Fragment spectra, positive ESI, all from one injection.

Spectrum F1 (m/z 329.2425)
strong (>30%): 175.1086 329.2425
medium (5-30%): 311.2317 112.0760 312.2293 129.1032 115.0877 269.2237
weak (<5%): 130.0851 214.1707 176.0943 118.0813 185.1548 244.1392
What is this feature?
Main product ions: 311.2317 C17H31N2O3+, 269.2237 C15H29N2O2+, 175.1086 C7H15N2O3+, 129.1032 C6H13N2O+, 115.0877 C5H11N2O+, 112.0760 C6H10NO+. Likely formula C17H32N2O4 ([M+H]+, ion C17H33N2O4+). Likely class: Carboxylic acids and derivatives. It comes off at 4.5 min.
Ranked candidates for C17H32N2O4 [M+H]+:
- 0.13 CCCCCCCCCC(=O)NC(CCCNC(C)=O)C(=O)O (in silico)
- 0.10 CCCCCCCCCC(=O)NCCCC(NC(C)=O)C(=O)O (in silico)
- 0.77 none of these

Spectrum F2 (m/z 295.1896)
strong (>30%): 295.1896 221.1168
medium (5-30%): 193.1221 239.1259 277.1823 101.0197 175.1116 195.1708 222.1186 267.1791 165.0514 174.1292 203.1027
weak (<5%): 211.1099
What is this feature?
Main product ions: 221.1168 C13H17O3+, 193.1221 C12H17O2+. Composition C17H27O4+; not identified further. It comes off at 5.1 min.

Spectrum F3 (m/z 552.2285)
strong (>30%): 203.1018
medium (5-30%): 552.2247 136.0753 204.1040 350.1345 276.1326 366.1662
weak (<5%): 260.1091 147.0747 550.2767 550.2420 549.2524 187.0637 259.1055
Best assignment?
Assigned ions: 203.1018 C8H15N2O4+, 136.0753 C8H10NO+. Likely formula C24H33N5O10 ([M+H]+, ion C24H34N5O10+). Likely class: Polypeptides. It comes off at 1.7 min.
Ranked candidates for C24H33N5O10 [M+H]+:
- 0.54 CC(NC(=O)C(N)CC(=O)O)C(=O)NC(Cc1ccc(O)cc1)C(=O)N1CCCC1C(=O)NC(CO)C(=O)O
- 0.46 none of these

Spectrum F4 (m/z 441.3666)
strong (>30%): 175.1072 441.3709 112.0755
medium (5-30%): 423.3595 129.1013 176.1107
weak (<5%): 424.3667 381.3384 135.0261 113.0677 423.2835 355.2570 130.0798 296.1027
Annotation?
Fragment formulas: 175.1072 C7H15N2O3+, 112.0755 C6H10NO+. Likely formula C25H48N2O4 ([M+H]+, ion C25H49N2O4+). Likely class: Carboxylic acids and derivatives. It comes off at 7.0 min.
Ranked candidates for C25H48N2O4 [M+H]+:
- 0.12 CCCCCCCCCCCCCCCCCC(=O)NC(CCCNC(C)=O)C(=O)O (in silico)
- 0.11 CCCCCCCCCCCCCCCCCC(=O)NCCCC(NC(C)=O)C(=O)O (in silico)
- 0.77 none of these

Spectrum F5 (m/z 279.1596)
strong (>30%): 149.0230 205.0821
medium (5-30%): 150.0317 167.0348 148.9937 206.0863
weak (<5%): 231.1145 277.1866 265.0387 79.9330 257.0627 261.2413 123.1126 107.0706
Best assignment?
Peaks explained: 167.0348 C8H7O4+, 149.0230 C8H5O3+. Neutral formula C16H22O4 ([M+H]+); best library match Dibutyl phthalate, SMILES O=C(OCCCC)c1ccccc1C(=O)OCCCC. Alternative with the same formula: Diisobutyl phthalate (CC(C)COC(=O)c1ccccc1C(=O)OCC(C)C). (Benzene and substituted derivatives). It comes off at 6.3 min.

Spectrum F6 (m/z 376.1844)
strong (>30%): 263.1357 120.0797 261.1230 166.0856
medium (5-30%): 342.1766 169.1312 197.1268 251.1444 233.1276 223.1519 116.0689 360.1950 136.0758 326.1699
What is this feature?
Fragments: 263.1357 C14H19N2O3+, 261.1230 C14H17N2O3+, 251.1444 C18H19O+, 197.1268 C10H17N2O2+, 166.0856 C9H12NO2+, 120.0797 C8H10N+. Likely formula C19H25N3O5 ([M+H]+, ion C19H26N3O5+). It comes off at 3.0 min.

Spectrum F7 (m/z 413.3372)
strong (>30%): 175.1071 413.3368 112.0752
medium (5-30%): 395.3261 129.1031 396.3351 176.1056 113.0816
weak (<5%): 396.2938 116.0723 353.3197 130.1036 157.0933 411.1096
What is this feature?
Main product ions: 395.3261 C23H43N2O3+, 175.1071 C7H15N2O3+, 129.1031 C6H13N2O+, 112.0752 C6H10NO+. Likely formula C23H44N2O4 ([M+H]+, ion C23H45N2O4+). Likely class: Carboxylic acids and derivatives. It comes off at 6.4 min.
Ranked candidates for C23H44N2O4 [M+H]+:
- 0.18 CCCCCCCCCCCCCCCC(=O)NC(CCCNC(C)=O)C(=O)O (in silico)
- 0.12 CCCCCCCCCCCCCCCC(=O)NCCCC(NC(C)=O)C(=O)O
- 0.70 none of these

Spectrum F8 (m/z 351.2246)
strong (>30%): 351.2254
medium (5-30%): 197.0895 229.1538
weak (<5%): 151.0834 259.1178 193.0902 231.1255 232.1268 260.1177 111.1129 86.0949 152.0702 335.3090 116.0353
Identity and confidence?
Likely formula C17H32N2O4 ([M+Na]+, ion C17H32N2NaO4+). Likely class: Carboxylic acids and derivatives. Another ion of the same compound would help confirm this. It comes off at 4.5 min.

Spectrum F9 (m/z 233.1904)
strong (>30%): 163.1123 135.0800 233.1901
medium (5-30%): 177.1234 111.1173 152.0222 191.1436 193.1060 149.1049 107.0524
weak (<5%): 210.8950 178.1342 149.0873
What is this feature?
Fragment formulas: 163.1123 C11H15O+, 135.0800 C9H11O+, 111.1173 C8H15+. Composition C16H25O+; not identified further. It comes off at 6.2 min.

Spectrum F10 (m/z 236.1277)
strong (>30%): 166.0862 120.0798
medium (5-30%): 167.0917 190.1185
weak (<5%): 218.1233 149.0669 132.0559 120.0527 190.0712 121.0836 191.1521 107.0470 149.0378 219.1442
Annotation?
Assigned ions: 166.0862 C9H12NO2+, 120.0798 C8H10N+. C13H17NO3, seen as [M+H]+. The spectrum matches Phe-C4:0, CCCC(=O)NC(Cc1ccccc1)C(=O)O (MSI level 2). It comes off at 3.5 min.

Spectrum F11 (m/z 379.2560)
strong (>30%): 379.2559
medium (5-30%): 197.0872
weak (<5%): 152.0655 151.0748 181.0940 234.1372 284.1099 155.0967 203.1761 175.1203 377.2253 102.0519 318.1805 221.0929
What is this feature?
Likely formula C19H36N2O4 ([M+Na]+, ion C19H36N2NaO4+). Likely class: Carboxylic acids and derivatives. Another ion of the same compound would help confirm this. It comes off at 5.1 min.

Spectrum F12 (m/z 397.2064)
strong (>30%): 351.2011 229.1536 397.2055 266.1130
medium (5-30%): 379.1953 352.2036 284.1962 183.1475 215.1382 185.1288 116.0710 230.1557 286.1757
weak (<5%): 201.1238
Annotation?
Fragment formulas: 379.1953 C18H27N4O5+, 351.2011 C17H27N4O4+, 284.1962 C14H26N3O3+, 266.1130 C12H16N3O4+, 229.1536 C11H21N2O3+, 183.1475 C10H19N2O+. Likely formula C18H28N4O6 ([M+H]+, ion C18H29N4O6+). Likely class: Polypeptides. It comes off at 2.5 min.
Ranked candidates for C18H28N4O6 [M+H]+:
- 0.18 CCC(C)C(NC(=O)C1CCCN1C(=O)CNC(=O)C1CCC(=O)N1)C(=O)O (in silico)
- 0.05 CC(C)CC(NC(=O)C1CCCN1C(=O)CNC(=O)C1CCC(=O)N1)C(=O)O (in silico)
- 0.77 none of these

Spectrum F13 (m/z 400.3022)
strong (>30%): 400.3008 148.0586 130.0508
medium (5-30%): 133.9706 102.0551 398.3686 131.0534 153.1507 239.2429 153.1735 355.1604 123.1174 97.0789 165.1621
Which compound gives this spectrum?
Assigned ions: 148.0586 C5H10NO4+, 130.0508 C5H8NO3+. Likely formula C22H41NO5 ([M+H]+, ion C22H42NO5+). Likely class: Carboxylic acids and derivatives. It comes off at 6.7 min.

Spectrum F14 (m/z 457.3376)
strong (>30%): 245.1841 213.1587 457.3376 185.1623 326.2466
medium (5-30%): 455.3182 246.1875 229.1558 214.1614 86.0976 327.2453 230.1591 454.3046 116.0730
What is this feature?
Main product ions: 327.2453 C21H31N2O+, 245.1841 C12H25N2O3+, 213.1587 C11H21N2O2+, 86.0976 C5H12N+. Likely formula C23H44N4O5 ([M+H]+, ion C23H45N4O5+). It comes off at 3.2 min.

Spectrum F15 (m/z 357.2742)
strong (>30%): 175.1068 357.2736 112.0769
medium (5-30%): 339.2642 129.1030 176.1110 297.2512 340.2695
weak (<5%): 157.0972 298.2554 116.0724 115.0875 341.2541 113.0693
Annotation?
Main product ions: 339.2642 C19H35N2O3+, 175.1068 C7H15N2O3+, 112.0769 C6H10NO+. Likely formula C19H36N2O4 ([M+H]+, ion C19H37N2O4+). Likely class: Carboxylic acids and derivatives. It comes off at 5.1 min.
Ranked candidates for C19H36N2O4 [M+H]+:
- 0.09 CCCCCCCCCCCC(=O)NC(CCCNC(C)=O)C(=O)O (in silico)
- 0.09 CCCCCCCCCCCC(=O)NCCCC(NC(C)=O)C(=O)O (in silico)
- 0.82 none of these

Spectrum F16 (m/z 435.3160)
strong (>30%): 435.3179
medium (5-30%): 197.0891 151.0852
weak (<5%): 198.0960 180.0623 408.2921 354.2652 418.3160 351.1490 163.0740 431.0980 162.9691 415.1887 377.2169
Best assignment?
Likely formula C23H44N2O4 ([M+Na]+, ion C23H44N2NaO4+). Likely class: Carboxylic acids and derivatives. Another ion of the same compound would help confirm this. It comes off at 6.4 min.

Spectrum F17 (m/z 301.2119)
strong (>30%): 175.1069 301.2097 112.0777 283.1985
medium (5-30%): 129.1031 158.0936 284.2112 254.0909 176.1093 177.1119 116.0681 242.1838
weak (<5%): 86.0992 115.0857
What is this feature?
Assigned ions: 283.1985 C15H27N2O3+, 175.1069 C7H15N2O3+. Likely formula C15H28N2O4 ([M+H]+, ion C15H29N2O4+). Likely class: Carboxylic acids and derivatives. It comes off at 3.7 min.
Ranked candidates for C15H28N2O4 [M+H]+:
- 0.12 CCCCCCCC(=O)NC(CCCNC(C)=O)C(=O)O (in silico)
- 0.10 CCCCCCCC(=O)NCCCC(NC(C)=O)C(=O)O (in silico)
- 0.78 none of these

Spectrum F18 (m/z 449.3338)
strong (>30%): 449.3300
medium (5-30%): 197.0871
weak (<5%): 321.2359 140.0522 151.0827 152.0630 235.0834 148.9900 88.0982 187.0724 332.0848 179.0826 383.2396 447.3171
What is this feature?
Likely formula C24H46N2O4 ([M+Na]+, ion C24H46N2NaO4+). Likely class: Carboxylic acids and derivatives. Another ion of the same compound would help confirm this. It comes off at 6.6 min.

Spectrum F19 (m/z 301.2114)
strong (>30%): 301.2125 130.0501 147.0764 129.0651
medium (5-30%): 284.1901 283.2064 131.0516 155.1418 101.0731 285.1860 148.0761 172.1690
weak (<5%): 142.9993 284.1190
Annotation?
Fragments: 147.0764 C5H11N2O3+, 130.0501 C5H8NO3+. Likely formula C15H28N2O4 ([M+H]+, ion C15H29N2O4+). Likely class: Carboxylic acids and derivatives. It comes off at 4.3 min.
Ranked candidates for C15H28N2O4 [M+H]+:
- 0.30 Gln-C10:0, CCCCCCCCCC(=O)NC(CCC(N)=O)C(=O)O
- 0.70 none of these

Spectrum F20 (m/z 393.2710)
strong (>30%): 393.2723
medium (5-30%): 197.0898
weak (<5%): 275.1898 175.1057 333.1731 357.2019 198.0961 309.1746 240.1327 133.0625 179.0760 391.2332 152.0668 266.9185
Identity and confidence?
Likely formula C20H38N2O4 ([M+Na]+, ion C20H38N2NaO4+). Likely class: Carboxylic acids and derivatives. Another ion of the same compound would help confirm this. It comes off at 5.4 min.

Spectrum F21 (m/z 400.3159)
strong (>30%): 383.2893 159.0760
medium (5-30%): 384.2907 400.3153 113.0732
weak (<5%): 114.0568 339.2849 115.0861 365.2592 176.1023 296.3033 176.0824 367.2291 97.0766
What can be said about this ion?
Peaks explained: 383.2893 C21H39N2O4+, 159.0760 C6H11N2O3+. Likely formula C21H41N3O4 ([M+H]+, ion C21H42N3O4+). Likely class: Carboxylic acids and derivatives. It comes off at 5.8 min.
Ranked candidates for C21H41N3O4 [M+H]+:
- 0.09 Citrulline-C15:0, CCCCCCCCCCCCCCC(=O)NC(CCCNC(N)=O)C(=O)O (in silico)
- 0.91 none of these

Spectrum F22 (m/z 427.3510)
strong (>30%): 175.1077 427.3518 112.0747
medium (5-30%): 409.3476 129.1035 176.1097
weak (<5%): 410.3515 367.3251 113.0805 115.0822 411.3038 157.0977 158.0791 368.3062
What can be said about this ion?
Fragment formulas: 175.1077 C7H15N2O3+, 129.1035 C6H13N2O+, 112.0747 C6H10NO+. Likely formula C24H46N2O4 ([M+H]+, ion C24H47N2O4+). Likely class: Carboxylic acids and derivatives. It comes off at 6.6 min.
Ranked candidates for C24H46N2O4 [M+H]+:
- 0.16 CCCCCCCCCCCCCCCCC(=O)NC(CCCNC(C)=O)C(=O)O (in silico)
- 0.07 CCCCCCCCCCCCCCCCC(=O)NCCCC(NC(C)=O)C(=O)O (in silico)
- 0.77 none of these

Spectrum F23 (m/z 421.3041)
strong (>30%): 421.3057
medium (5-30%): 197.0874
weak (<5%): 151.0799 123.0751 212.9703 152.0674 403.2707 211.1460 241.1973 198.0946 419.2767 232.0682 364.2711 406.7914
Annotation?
Likely formula C22H42N2O4 ([M+Na]+, ion C22H42N2NaO4+). Likely class: Carboxylic acids and derivatives. Another ion of the same compound would help confirm this. It comes off at 6.1 min.

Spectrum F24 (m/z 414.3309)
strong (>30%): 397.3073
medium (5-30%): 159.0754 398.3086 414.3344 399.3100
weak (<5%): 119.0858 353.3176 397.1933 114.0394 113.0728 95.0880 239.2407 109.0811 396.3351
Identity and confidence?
Assigned ions: 397.3073 C22H41N2O4+, 159.0754 C6H11N2O3+. Likely formula C22H43N3O4 ([M+H]+, ion C22H44N3O4+). Likely class: Carboxylic acids and derivatives. It comes off at 6.2 min.
Ranked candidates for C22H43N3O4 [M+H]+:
- 0.17 Citrulline-C16:0, CCCCCCCCCCCCCCCC(=O)NC(CCCNC(N)=O)C(=O)O (in silico)
- 0.83 none of these

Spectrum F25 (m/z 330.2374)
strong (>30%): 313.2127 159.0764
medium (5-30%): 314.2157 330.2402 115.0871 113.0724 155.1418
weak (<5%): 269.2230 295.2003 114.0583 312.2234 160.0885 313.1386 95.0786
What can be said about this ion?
Losses: H3N (ammonia) to 313.2127. C16H31N3O4, [M+H]+: CCCCCCCCCC(=O)NC(CCCNC(N)=O)C(=O)O or an isomer (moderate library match). It comes off at 4.3 min.

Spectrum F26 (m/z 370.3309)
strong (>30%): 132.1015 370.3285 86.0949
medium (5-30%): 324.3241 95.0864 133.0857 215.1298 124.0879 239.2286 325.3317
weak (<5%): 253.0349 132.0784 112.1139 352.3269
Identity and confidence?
Peaks explained: 132.1015 C6H14NO2+, 86.0949 C5H12N+. Likely formula C22H43NO3 ([M+H]+, ion C22H44NO3+). Likely class: Carboxylic acids and derivatives. It comes off at 7.6 min.
Ranked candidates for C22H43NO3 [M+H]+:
- 0.38 Leu-C16:0, CCCCCCCCCCCCCCCC(=O)NC(CC(C)C)C(=O)O
- 0.15 N-Palmitoyl isoleucine, CCCCCCCCCCCCCCCC(=O)NC(C(=O)O)C(C)CC
- 0.47 none of these

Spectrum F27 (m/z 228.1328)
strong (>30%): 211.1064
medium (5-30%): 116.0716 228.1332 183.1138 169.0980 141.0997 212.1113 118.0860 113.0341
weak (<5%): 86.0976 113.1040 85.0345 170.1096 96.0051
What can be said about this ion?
Assigned ions: 211.1064 C10H15N2O3+, 183.1138 C9H15N2O2+, 169.0980 C8H13N2O2+, 118.0860 C5H12NO2+, 116.0716 C5H10NO2+, 113.0341 C4H5N2O2+. Composition C10H18N3O3+; not identified further. Likely class: Carboxylic acids and derivatives. It comes off at 1.1 min.
Ranked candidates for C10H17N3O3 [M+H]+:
- 0.17 CC(C)CC1NC(=O)C(CC(N)=O)NC1=O
- 0.15 Cordycedipeptide A, CCC(C)C1NC(=O)C(CC(N)=O)NC1=O
- 0.68 none of these

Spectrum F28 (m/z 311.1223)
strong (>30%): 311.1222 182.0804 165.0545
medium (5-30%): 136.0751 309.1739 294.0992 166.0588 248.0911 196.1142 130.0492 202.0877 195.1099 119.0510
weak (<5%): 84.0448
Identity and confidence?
Neutral losses: C5H7NO3 (pyroglutamic acid) to 182.0804. Level 3: C14H18N2O6 | [M+H]+ | Glutamyltyrosine or isomer | NC(CCC(=O)NC(Cc1ccc(O)cc1)C(=O)O)C(=O)O. (Organic acids and derivatives > Carboxylic acids and derivatives). It comes off at 0.8 min.

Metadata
Organism: Staphylococcus epidermidis
Instrument: maXis
Study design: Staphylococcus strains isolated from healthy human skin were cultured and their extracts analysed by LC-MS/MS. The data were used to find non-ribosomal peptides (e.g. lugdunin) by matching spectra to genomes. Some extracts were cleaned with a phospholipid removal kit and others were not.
Extract: methanol
Setting: healthy human skin isolate
Material: bacterial culture supernatant extract
Medium: Tryptic Soy Broth
Title: Staphylococcus healthy skin isolates
Repository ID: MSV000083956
